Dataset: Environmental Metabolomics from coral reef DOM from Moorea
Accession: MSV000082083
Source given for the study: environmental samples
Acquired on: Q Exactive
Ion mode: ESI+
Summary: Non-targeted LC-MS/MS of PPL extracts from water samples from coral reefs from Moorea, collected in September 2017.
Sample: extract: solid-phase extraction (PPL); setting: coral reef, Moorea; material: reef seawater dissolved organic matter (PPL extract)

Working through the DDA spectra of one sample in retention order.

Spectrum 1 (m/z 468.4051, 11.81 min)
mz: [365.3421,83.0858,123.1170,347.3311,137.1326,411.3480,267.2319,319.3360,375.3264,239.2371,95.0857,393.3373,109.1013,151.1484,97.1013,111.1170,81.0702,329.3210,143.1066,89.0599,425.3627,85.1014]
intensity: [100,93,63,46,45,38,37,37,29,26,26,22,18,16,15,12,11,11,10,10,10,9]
annotation: ["C24H45O2+","C6H11+","C9H15+","C24H43O+","C10H17+","C25H47O4+ (loss of C3H7N)","C17H31O2+","C23H43+","C25H43O2+ (loss of C3H11NO2)","C16H31O+","C7H11+","C25H45O3+ (loss of C3H9NO)","C8H13+","C11H19+","C7H13+","C8H15+","C6H9+",null,"C8H15O2+",null,"C26H49O4+ (loss of C2H5N)","C6H13+"]
Composition C28H54NO4+; not identified further. Confidence 0.90.

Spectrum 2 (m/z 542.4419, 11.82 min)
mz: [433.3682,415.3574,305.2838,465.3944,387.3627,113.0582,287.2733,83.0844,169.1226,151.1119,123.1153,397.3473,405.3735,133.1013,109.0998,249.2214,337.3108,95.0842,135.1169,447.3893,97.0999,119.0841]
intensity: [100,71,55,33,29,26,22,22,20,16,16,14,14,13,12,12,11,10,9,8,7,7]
annotation: ["C28H49O3+","C28H47O2+","C21H37O+","C29H53O4+ (loss of C2H7NO2)",null,null,"C21H35+",null,"C10H17O2+","C10H15O+",null,"C28H45O+","C27H49O2+","C10H13+",null,"C17H29O+","C22H41O2+",null,"C10H15+",null,null,null]
C31H60NO6+; most likely C31H56O6 as [M+NH4]+. No structure assigned. Confidence 0.96.

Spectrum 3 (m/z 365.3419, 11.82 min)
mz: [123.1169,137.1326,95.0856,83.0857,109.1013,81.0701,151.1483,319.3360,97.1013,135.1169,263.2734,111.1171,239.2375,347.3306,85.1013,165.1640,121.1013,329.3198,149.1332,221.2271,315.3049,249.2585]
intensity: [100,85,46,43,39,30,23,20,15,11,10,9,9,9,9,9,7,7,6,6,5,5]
annotation: ["C9H15+","C10H17+","C7H11+","C6H11+","C8H13+","C6H9+","C11H19+","C23H43+ (loss of CH2O2)","C7H13+","C10H15+","C19H35+","C8H15+","C16H31O+","C24H43O+ (loss of H2O)","C6H13+","C12H21+","C9H13+","C24H41+ (loss of 2 H2O)","C11H17+","C16H29+","C23H39+ (loss of CH6O2)","C18H33+"]
Composition C24H45O2+; not identified further. Confidence 1.00. Co-elutes with 1, which gives this ion as a fragment: possibly formed in the source.
